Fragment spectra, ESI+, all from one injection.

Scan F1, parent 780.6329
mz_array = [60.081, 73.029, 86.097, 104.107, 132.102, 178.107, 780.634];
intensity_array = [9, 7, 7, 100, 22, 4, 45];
assignment = ["C3H10N+", "C3H5O2+", "C5H12N+", "C5H14NO+", "C6H14NO2+", "C7H16NO4+", "C46H86NO8+ precursor"]
What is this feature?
Likely formula C46H86NO8 ([M]+, ion C46H86NO8+). Class: Glycerolipids. (p = 0.90). Eluted at 6.2 min.

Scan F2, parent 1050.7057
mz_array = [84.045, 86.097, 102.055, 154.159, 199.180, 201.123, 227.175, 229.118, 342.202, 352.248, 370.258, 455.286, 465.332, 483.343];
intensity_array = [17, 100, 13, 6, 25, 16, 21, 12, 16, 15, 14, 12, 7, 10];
assignment = ["C4H6NO+", "C5H12N+", "C4H8NO2+", "C10H20N+", "C11H23N2O+", "C9H17N2O3+", "C12H23N2O2+", "C10H17N2O4+", "C16H28N3O5+", "C20H34NO4+", "C20H36NO5+", "", "C26H45N2O5+", ""]
Best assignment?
Likely formula C54H95N7O13 ([M+H]+, ion C54H96N7O13+). Class: Peptidomimetics. (p = 0.98). Eluted at 6.4 min.
Candidates for C54H95N7O13 [M+H]+, with the chance of each: CC(C)CCCCCCCCCC1CC(=O)NC(CCC(=O)O)C(=O)NC(CC(C)C)C(=O)NC(CC(C)C)C(=O)NC(CC(C)C)C(=O)NC(CC(=O)O)C(=O)NC(CC(C)C)C(=O)NC(CC(C)C)C(=O)O1 (in silico), p=0.19 | [Ile4,7]Surfactin, CCCCCCCCCCCCC1CC(=O)NC(CCC(=O)O)C(=O)NC(CC(C)C)C(=O)NC(CC(C)C)C(=O)NC(C(C)CC)C(=O)NC(CC(=O)O)C(=O)NC(CC(C)C)C(=O)NC(C(C)CC)C(=O)O1, p=0.03 | other, p=0.78

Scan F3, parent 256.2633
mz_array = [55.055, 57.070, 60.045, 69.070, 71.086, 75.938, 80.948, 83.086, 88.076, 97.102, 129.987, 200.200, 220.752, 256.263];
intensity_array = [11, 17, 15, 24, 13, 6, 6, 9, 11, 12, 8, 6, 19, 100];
assignment = ["C4H7+", "C4H9+", "C2H6NO+", "C5H9+", "C5H11+", "", "", "C6H11+", "C4H10NO+", "C7H13+", "", "", "", "C16H34NO+ precursor"]
Which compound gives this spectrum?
Ion formula C16H34NO+; adduct and structure open. (p = 1.00). Eluted at 6.4 min.

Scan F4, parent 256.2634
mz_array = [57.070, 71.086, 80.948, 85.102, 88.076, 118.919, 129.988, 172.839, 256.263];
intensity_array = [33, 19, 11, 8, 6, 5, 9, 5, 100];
assignment = ["C4H9+", "C5H11+", "", "C6H13+", "C4H10NO+", "", "", "", "C16H34NO+ precursor"]
Best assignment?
Ion formula C16H34NO+; adduct and structure open. (p = 1.00). Eluted at 6.3 min.
Candidates, with the chance of each: Lauryldiethanolamine, CCCCCCCCCCCCN(CCO)CCO as [M+H-H2O]+, p=0.20 | Palmitamide, CCCCCCCCCCCCCCCC(N)=O as [M+H]+, p=0.07 | other, p=0.73

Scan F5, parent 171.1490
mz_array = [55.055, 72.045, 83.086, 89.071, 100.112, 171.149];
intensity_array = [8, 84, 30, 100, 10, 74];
assignment = ["C4H7+", "C3H6NO+ loss of C6H13N", "C6H11+ loss of C3H8N2O", "C3H9N2O+ loss of C6H10", "C6H14N+ loss of C3H5NO", "C9H19N2O+ precursor"]
Annotation?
Likely formula C9H18N2O ([M+H]+, ion C9H19N2O+). (p = 0.90). Eluted at 6.1 min.
Candidates for C9H18N2O [M+H]+, with the chance of each: 3-Cyclohexyl-1,1-dimethylurea, CN(C)C(=O)NC1CCCCC1, p=0.28 | other, p=0.72

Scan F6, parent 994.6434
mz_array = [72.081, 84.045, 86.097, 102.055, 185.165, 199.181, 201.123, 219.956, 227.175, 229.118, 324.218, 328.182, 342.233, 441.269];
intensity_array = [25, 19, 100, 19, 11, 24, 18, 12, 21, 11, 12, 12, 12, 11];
assignment = ["C4H10N+", "C4H6NO+", "C5H12N+", "C4H8NO2+", "C10H21N2O+", "C11H23N2O+", "C9H17N2O3+", "", "C12H23N2O2+", "C10H17N2O4+", "", "C10H26N5O7+", "C26H30+•", "C20H41O10+"]
What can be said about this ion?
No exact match. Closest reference: Surfactin A, CC(C)CCCCCCCC1CC(=O)NC(CCC(=O)O)C(=O)NC(CC(C)C)C(=O)NC(CC(C)C)C(=O)NC(C(C)C)C(=O)NC(CC(=O)O)C(=O)NC(CC(C)C)C(=O)NC(CC(C)C)C(=O)O1 ([M+H]+ 1008.6591), shifted by -14.0157 (-CH2). 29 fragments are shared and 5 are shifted. Formula C50H87N7O13, [M+H]+. Most simply one CH2 fewer (demethylated form or lower homolog), position undetermined. Treat the relationship as a lead only. Eluted at 6.1 min.

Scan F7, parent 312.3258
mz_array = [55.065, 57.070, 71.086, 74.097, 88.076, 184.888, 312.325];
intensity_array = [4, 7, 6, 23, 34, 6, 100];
assignment = ["", "C4H9+", "C5H11+", "C4H12N+", "C4H10NO+", "", "C20H42NO+ precursor"]
Annotation?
Likely formula C20H41NO ([M+H]+, ion C20H42NO+). Class: Fatty Acyls. (p = 0.95). Eluted at 6.6 min.

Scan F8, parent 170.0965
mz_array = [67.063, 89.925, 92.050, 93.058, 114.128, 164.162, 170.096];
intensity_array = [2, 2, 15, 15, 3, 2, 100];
assignment = ["", "", "C6H6N+ loss of C6H6", "C6H7N+•", "", "", "C12H12N+ precursor"]
What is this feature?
Ion formula C12H12N+; adduct and structure open. Class: Benzene and substituted derivatives. (p = 1.00). Eluted at 6.7 min.

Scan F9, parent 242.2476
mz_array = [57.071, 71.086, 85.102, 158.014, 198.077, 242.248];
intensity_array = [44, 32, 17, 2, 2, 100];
assignment = ["C4H9+", "C5H11+", "C6H13+", "", "", "C15H32NO+ precursor"]
Best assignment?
Ion formula C15H32NO+; adduct and structure open. (p = 1.00). Eluted at 6.1 min.

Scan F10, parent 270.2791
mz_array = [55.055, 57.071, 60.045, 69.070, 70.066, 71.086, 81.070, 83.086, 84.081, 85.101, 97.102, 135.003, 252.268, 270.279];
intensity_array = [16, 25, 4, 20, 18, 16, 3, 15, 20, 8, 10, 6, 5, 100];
assignment = ["C4H7+", "C4H9+", "C2H6NO+", "C5H9+", "C4H8N+", "C5H11+", "C6H9+", "C6H11+", "C5H10N+", "C6H13+", "C7H13+", "", "C17H34N+ loss of H2O", "C17H36NO+ precursor"]
Which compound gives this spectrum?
Ion formula C17H36NO+; adduct and structure open. (p = 1.00). Eluted at 6.6 min.

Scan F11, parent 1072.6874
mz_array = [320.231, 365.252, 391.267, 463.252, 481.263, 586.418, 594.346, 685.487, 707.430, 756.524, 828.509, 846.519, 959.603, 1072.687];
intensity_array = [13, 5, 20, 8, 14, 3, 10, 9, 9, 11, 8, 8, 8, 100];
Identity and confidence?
[M+Na]+ of C54H95N7O13: Surfactin D, CC(C)CCCCCCCCCCC1CC(=O)NC(CCC(=O)O)C(=O)NC(CC(C)C)C(=O)NC(CC(C)C)C(=O)NC(C(C)C)C(=O)NC(CC(=O)O)C(=O)NC(CC(C)C)C(=O)NC(CC(C)C)C(=O)O1, or an isomer much like it. Class: Peptidomimetics. (p = 0.92). Eluted at 6.5 min.
Candidates for C54H95N7O13 [M+Na]+, with the chance of each: Surfactin D, CC(C)CCCCCCCCCCC1CC(=O)NC(CCC(=O)O)C(=O)NC(CC(C)C)C(=O)NC(CC(C)C)C(=O)NC(C(C)C)C(=O)NC(CC(=O)O)C(=O)NC(CC(C)C)C(=O)NC(CC(C)C)C(=O)O1, p=0.35 | CCC(C)CCCCCCCCC1CC(=O)NC(CCC(=O)OC)C(=O)NC(CC(C)C)C(=O)NC(CC(C)C)C(=O)NC(C(C)C)C(=O)NC(CC(=O)O)C(=O)NC(CC(C)C)C(=O)NC(CC(C)C)C(=O)O1, p=0.09 | CCCC1NC(=O)C(CCC(=O)O)NC(=O)CC(CCCCCCCCCCCC(C)C)OC(=O)C(C(C)C)NC(=O)C(CC(C)C)NC(=O)C(CC(=O)O)NC(=O)C(CC(C)C)NC(=O)C(CC(C)C)NC1=O, p=0.07 | CCC(C)C1NC(=O)C(CC(C)C)NC(=O)C(CC(=O)O)NC(=O)C(C(C)C)NC(=O)C(CC(C)C)NC(=O)C(CC(C)C)NC(=O)C(CCC(=O)O)NC(=O)CC(CCCCCCCCCCC(C)C)OC1=O (in silico), p=0.04 | CCC(C)CCCCCCCCC1CC(=O)NC(CCC(=O)OC)C(=O)NC(CC(C)C)C(=O)NC(CC(C)C)C(=O)NC(C(C)C)C(=O)NC(CC(=O)O)C(=O)NC(CC(C)C)C(=O)NC(C(C)CC)C(=O)O1, p=0.04 | other, p=0.41

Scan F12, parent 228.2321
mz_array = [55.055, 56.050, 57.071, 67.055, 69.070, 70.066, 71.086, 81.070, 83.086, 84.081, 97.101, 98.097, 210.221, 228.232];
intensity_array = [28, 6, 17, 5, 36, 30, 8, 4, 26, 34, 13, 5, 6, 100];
assignment = ["C4H7+", "C3H6N+", "C4H9+", "C5H7+", "C5H9+", "C4H8N+", "C5H11+", "C6H9+", "C6H11+", "C5H10N+", "C7H13+", "C6H12N+", "C14H28N+ loss of H2O", "C14H30NO+ precursor"]
Annotation?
Likely formula C14H29NO ([M+H]+, ion C14H30NO+). (p = 0.86). Eluted at 6.2 min.

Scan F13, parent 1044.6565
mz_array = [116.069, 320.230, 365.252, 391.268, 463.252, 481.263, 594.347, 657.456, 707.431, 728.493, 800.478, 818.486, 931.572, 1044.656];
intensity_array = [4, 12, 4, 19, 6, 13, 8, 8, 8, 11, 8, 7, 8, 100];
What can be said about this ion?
C52H91N7O13, seen as [M+Na]+. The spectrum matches Surfactin B, CC(C)CCCCCCCCC1CC(=O)NC(CCC(=O)O)C(=O)NC(CC(C)C)C(=O)NC(CC(C)C)C(=O)NC(C(C)C)C(=O)NC(CC(=O)O)C(=O)NC(CC(C)C)C(=O)NC(CC(C)C)C(=O)O1 (MSI level 2). Chain, branch and double-bond positions are not determined. (Peptidomimetics). Eluted at 6.3 min.

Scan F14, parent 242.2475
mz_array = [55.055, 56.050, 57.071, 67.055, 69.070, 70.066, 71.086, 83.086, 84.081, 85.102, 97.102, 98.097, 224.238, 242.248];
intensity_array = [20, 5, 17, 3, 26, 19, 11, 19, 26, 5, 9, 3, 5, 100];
assignment = ["C4H7+", "C3H6N+", "C4H9+", "C5H7+", "C5H9+", "C4H8N+", "C5H11+", "C6H11+", "C5H10N+", "C6H13+", "C7H13+", "C6H12N+", "C15H30N+ loss of H2O", "C15H32NO+ precursor"]
What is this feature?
Likely formula C15H31NO ([M+H]+, ion C15H32NO+). (p = 0.93). Eluted at 6.3 min.

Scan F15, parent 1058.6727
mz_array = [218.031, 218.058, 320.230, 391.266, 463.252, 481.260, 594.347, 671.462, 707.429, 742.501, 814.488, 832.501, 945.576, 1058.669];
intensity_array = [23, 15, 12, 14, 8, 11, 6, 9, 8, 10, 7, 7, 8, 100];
assignment = ["", "C13H9NNaO+", "C13H30N5O4+", "C16H35N6O5+", "", "", "", "", "", "", "", "", "C48H82N4NaO13+", "C53H93N7NaO13+ precursor"]
Best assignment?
Likely formula C53H93N7O13 ([M+Na]+, ion C53H93N7NaO13+). Class: Peptidomimetics. (p = 0.93). Eluted at 6.5 min.
Candidates for C53H93N7O13 [M+Na]+, with the chance of each: CC(C)CCCCCCCCCCC1OC(=O)C(CC(C)C)NC(=O)C(CC(C)C)NC(=O)C(CC(=O)O)NC(=O)C(C(C)C)NC(=O)C(CC(C)C)NC(=O)C(CC(C)C)NC(=O)C(CCC(=O)O)NC1=O, p=0.13 | CCCCCCCCCCCCC1CC(=O)NC(CCC(=O)O)C(=O)NC(CC(C)C)C(=O)NC(CC(C)C)C(=O)NC(C(C)C)C(=O)NC(CC(=O)O)C(=O)NC(CC(C)C)C(=O)NC(CC(C)C)C(=O)O1, p=0.07 | [Ile7]-surfactin, CCC(C)C1NC(=O)C(CC(C)C)NC(=O)C(CC(=O)O)NC(=O)C(C(C)C)NC(=O)C(CC(C)C)NC(=O)C(CC(C)C)NC(=O)C(CCC(=O)O)NC(=O)CC(CCCCCCCCCC(C)C)OC1=O, p=0.04 | CCC(C)CCCCCCCCC1CC(=O)NC(CCC(=O)O)C(=O)NC(CC(C)C)C(=O)NC(CC(C)C)C(=O)NC(C(C)C)C(=O)NC(CC(=O)O)C(=O)NC(CC(C)C)C(=O)NC(C(C)CC)C(=O)O1, p=0.04 | Surfactin C, CC(C)CCCCCCCCCC1CC(O)=NC(CCC(=O)O)C(O)=NC(CC(C)C)C(O)=NC(CC(C)C)C(O)=NC(C(C)C)C(O)=NC(CC(=O)O)C(O)=NC(CC(C)C)C(O)=NC(CC(C)C)C(=O)O1, p=0.04 | other, p=0.68

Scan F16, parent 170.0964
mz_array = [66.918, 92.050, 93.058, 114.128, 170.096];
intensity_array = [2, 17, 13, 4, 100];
assignment = ["", "C6H6N+ loss of C6H6", "C6H7N+•", "", "C12H12N+ precursor"]
Best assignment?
Ion formula C12H12N+; adduct and structure open. Class: Benzene and substituted derivatives. (p = 1.00). Eluted at 6.6 min.

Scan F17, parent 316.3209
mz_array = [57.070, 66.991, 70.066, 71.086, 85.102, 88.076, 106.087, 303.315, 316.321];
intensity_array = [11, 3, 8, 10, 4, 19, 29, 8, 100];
assignment = ["C4H9+", "", "", "C5H11+", "C6H13+", "", "", "", "C19H42NO2+ precursor"]
Which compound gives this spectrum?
Ion formula C19H42NO2+; adduct and structure open. (p = 1.00). Eluted at 6.1 min.

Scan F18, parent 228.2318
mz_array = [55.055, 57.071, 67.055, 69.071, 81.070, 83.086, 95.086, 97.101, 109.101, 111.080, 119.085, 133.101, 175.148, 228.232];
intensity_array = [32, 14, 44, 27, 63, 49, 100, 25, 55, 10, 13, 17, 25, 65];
assignment = ["C4H7+", "C4H9+", "C5H7+", "C5H9+", "C6H9+", "C6H11+", "C7H11+", "C7H13+", "C8H13+", "C7H11O+", "", "", "", "C14H30NO+ precursor"]
Which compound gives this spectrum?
Ion formula C14H30NO+; adduct and structure open. (p = 1.00). Eluted at 6.3 min.

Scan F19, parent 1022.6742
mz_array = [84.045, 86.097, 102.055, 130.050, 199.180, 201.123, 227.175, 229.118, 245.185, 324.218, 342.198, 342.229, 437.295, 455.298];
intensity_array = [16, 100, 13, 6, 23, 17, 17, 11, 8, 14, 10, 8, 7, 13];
assignment = ["C4H6NO+", "C5H12N+", "C4H8NO2+", "C5H8NO3+", "C11H23N2O+", "C9H17N2O3+", "C12H23N2O2+", "C10H17N2O4+", "C12H25N2O3+", "C19H26N5+", "C11H28N5O7+", "C19H28N5O+", "C31H37N2+", "C21H39N6O5+"]
Identity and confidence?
Likely formula C52H91N7O13 ([M+H]+, ion C52H92N7O13+). Class: Peptidomimetics. (p = 0.98). Eluted at 6.2 min.

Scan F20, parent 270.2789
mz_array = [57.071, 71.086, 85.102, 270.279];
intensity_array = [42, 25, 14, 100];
assignment = ["C4H9+", "C5H11+", "C6H13+", "C17H36NO+ precursor"]
Annotation?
Ion formula C17H36NO+; adduct and structure open. (p = 1.00). Eluted at 6.4 min.

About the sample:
Species: Bacillus subtilis
Mass spectrometer: Q Exactive HF
Preparation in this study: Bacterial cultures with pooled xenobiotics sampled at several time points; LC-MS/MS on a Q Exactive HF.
Method: Q Exactive HF
Time: time point 2
Project: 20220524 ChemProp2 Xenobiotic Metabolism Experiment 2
